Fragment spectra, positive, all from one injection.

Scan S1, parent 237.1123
209.1175; 100 = C12H17O3+ (CO lost) | 111.0442; 25 = C6H7O2+ | 153.0548; 24 = C8H9O3+ (C5H8O lost) | 191.1068; 20 = C12H15O2+ (CH2O2 lost) | 237.1125; 14 = C13H17O4+ (precursor) |
181.1225; 11 = C11H17O2+ (C2O2 lost) | 181.0497; 10 = C9H9O4+ (C4H8 lost) | 125.0598; 7 = C7H9O2+ | 83.0494; 6 = C5H7O+ | 163.1119; 5 = C11H15O+ (C2H2O3 lost) |
219.1018; 4 = C13H15O3+ (H2O lost) | 135.0442; 4 | 163.0390; 3 | 109.0286; 3 | 149.0963; 3 |
195.1017; 3 | 111.0804; 2 | 107.0492; 2
ID: Ion formula C13H17O4+; adduct and structure open. Observed at 10.1 min.

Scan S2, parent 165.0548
165.0549; 100 = C9H9O3+ (precursor) | 123.0442; 26 = C7H7O2+ (C2H2O lost) | 137.0599; 11 = C8H9O2+ (CO lost) | 95.0493; 4 = C6H7O+ (C3H2O2 lost) | 91.0544; 4 = C7H7+ (C2H2O3 lost) |
147.0442; 3 = C9H7O2+ (H2O lost) | 119.0493; 3 = C8H7O+ (CH2O2 lost) | 124.0872; 2 | 109.1013; 2 | 95.0857; 2 |
148.0872; 1 | 109.0650; 1 = C7H9O+ (C2O2 lost) | 119.0858; 1 | 107.0605; 1 | 105.0701; 1 |
123.0802; 1 | 81.0701; 1 | 107.0857; 1
ID: Ion formula C9H9O3+; adduct and structure open. Observed at 10.4 min.

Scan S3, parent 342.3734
342.3735; 100 = C22H48NO+ (precursor) | 186.2219; 34 = C12H28N+ | 83.0858; 14 = C6H11+ | 97.1013; 7 = C7H13+
ID: Ion formula C22H48NO+; adduct and structure open. Observed at 10.3 min.
Ranked candidates for C22H48NO [M]+: CCCCCCCCCC[N+](C)(C)CCCCCCCCCCO (in silico): 0.13 | decyl-(2-hydroxydecyl)-dimethylazanium, CCCCCCCCCC[N+](C)(C)CC(O)CCCCCCCC: 0.08 | something else: 0.79

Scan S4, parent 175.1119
175.1119; 100 = C12H15O+ (precursor) | 160.0885; 16 = C11H12O+• | 147.0806; 12 = C10H11O+ (C2H4 lost) | 105.0700; 7 = C8H9+ (C4H6O lost) | 119.0857; 7 = C9H11+ (C3H4O lost) |
121.0649; 6 = C8H9O+ (C4H6 lost) | 142.0779; 6 = C11H10+• | 147.1169; 6 = C11H15+ (CO lost) | 133.0650; 5 = C9H9O+ (C3H6 lost) | 157.1014; 5 = C12H13+ (H2O lost) |
146.0728; 4 = C10H10O+• | 133.1012; 3 = C10H13+ (C2H2O lost) | 145.0649; 2 = C10H9O+ (C2H6 lost) | 135.0805; 2 = C9H11O+ (C3H4 lost) | 91.0543; 1 = C7H7+ (C5H8O lost) |
129.0698; 1 = C10H9+ (C2H6O lost) | 173.0965; 1 | 141.0699; 1 = C11H9+ (CH6O lost)
ID: Ion formula C12H15O+; adduct and structure open. Observed at 10.4 min.

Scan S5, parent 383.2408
383.2410; 100 = C19H36NaO6+ (precursor) | 223.1308; 28 = C11H20NaO3+ | 183.0995; 11 = C8H16NaO3+ | 109.1013; 2 = C8H13+ | 133.1012; 1 = C10H13+ |
151.1117; 1 | 107.0856; 1 | 95.0856; 1 | 81.0701; 1 | 125.0212; 1 |
127.1119; 1 | 123.1170; 1 | 93.0699; 1 | 121.1013; 1 | 309.2037; 1
ID: C19H36NaO6+; most likely C19H36O6 as [M+Na]+. No structure assigned. Likely class: Fatty Acyls. Observed at 10.2 min.

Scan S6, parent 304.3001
304.3011; 100 = C21H38N+ (precursor) | 91.0543; 60 = C7H7+ | 136.1122; 52 = C9H14N+ | 212.2374; 13 = C14H30N+ (C7H8 lost) | 85.1014; 3 = C6H13+ |
134.0964; 2
ID: Ion formula C21H38N+; adduct and structure open. Observed at 10.2 min.

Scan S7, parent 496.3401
184.0735; 100 = C5H15NO4P+ | 104.1071; 83 = C5H14NO+ | 496.3404; 19 = C24H51NO7P+ (precursor) | 86.0966; 18 = C5H12N+ | 478.3298; 7 = C24H49NO6P+ (H2O lost) |
124.9999; 7 = C2H6O4P+ | 313.2740; 3
ID: Fragments are those of a lysophosphatidylcholine. Mass fits LPC 16:0, C24H50NO7P, as [M+H]+. Branching and the place of the chain on the backbone are not determined. Observed at 10.3 min.

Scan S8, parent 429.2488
237.1125; 100 = C13H17O4+ | 209.1175; 55 = C12H17O3+ | 293.1750; 29 = C17H25O4+ | 411.2384; 29 = C22H35O7+ (H2O lost) | 181.0497; 14 = C9H9O4+ |
355.1756; 8 = C18H27O7+ (C4H10O lost) | 191.1068; 8 = C12H15O2+ | 153.0548; 6 = C8H9O3+ | 219.1018; 6 = C13H15O3+ | 265.1801; 4 |
83.0493; 3 | 115.0390; 3 | 111.0441; 3
ID: Ion formula C22H37O8+; adduct and structure open. Observed at 10.2 min.

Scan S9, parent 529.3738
109.1014; 100 = C8H13+ | 151.1120; 68 = C10H15O+ | 133.1014; 62 = C10H13+ | 127.1119; 47 = C8H15O+ | 183.1382; 28 = C11H19O2+ |
123.1170; 23 = C9H15+ | 107.0857; 22 = C8H11+ | 201.1487; 19 = C11H21O3+ | 81.0702; 18 = C6H9+ | 169.1226; 12 = C10H17O2+ |
125.0963; 10 = C8H13O+ | 105.0701; 10 = C8H9+ | 91.0544; 9 = C7H7+ | 93.0700; 8 = C7H9+ | 83.0494; 7 = C5H7O+ |
143.1069; 6 = C8H15O2+ | 97.1013; 5 = C7H13+ | 89.0598; 5
ID: Ion formula C29H53O8+; adduct and structure open. Observed at 10.3 min.

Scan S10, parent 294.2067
221.1175; 100 = C13H17O3+ (C4H11N lost) | 203.1068; 42 | 161.0963; 39 = C11H13O+ | 165.0548; 20 = C9H9O3+ | 179.1068; 10 = C11H15O2+ |
175.1119; 10 = C12H15O+ | 277.1800; 3
ID: Ion formula C17H28NO3+; adduct and structure open. Observed at 10.4 min.

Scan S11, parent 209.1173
209.1176; 100 = C12H17O3+ (precursor) | 111.0442; 31 = C6H7O2+ (C6H10O lost) | 181.1225; 29 = C11H17O2+ (CO lost) | 153.0548; 28 = C8H9O3+ (C4H8 lost) | 191.1068; 26 = C12H15O2+ (H2O lost) |
149.0963; 26 = C10H13O+ (C2H4O2 lost) | 125.0599; 20 = C7H9O2+ (C5H8O lost) | 83.0494; 15 = C5H7O+ | 163.1120; 14 = C11H15O+ (CH2O2 lost) | 109.0286; 8 = C6H5O2+ |
97.0649; 7 = C6H9O+ | 135.0442; 7 = C8H7O2+ (C4H10O lost) | 107.0494; 6 = C7H7O+ | 121.1015; 5 = C9H13+ (C3H4O3 lost) | 107.0857; 5 = C8H11+ |
93.0700; 5 = C7H9+ | 145.1014; 5 = C11H13+ (CH2O2 + H2O lost) | 135.1170; 5 = C10H15+ (C2H2O3 lost)
ID: Ion formula C12H17O3+; adduct and structure open. Observed at 10.1 min.

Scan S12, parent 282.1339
250.1079; 100 = C13H16NO4+ (CH4O lost) | 222.1129; 57 = C12H16NO3+ (C2H4O2 lost) | 204.1023; 43 = C12H14NO2+ (C2H6O3 lost) | 115.0392; 23 = C5H7O3+ | 282.1341; 18 = C14H20NO5+ (precursor) |
232.0974; 16 = C13H14NO3+ (CH6O2 lost) | 176.1073; 15 = C11H14NO+ | 109.0650; 14 = C7H9O+ | 264.1236; 14 = C14H18NO4+ (H2O lost) | 180.1111; 12 |
81.0702; 11 = C6H9+ | 194.1179; 11 = C11H16NO2+ (C3H4O3 lost) | 168.1022; 10 = C9H14NO2+ | 252.2692; 9 | 236.1288; 8 = C13H18NO3+ (CH2O2 lost) |
264.2688; 8 | 179.1071; 6 = C11H15O2+ | 83.0858; 5 = C6H11+
ID: Ion formula C14H20NO5+; adduct and structure open. Observed at 10.1 min.

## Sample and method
Source given for the study: environmental samples
Acquired on: Q Exactive
Study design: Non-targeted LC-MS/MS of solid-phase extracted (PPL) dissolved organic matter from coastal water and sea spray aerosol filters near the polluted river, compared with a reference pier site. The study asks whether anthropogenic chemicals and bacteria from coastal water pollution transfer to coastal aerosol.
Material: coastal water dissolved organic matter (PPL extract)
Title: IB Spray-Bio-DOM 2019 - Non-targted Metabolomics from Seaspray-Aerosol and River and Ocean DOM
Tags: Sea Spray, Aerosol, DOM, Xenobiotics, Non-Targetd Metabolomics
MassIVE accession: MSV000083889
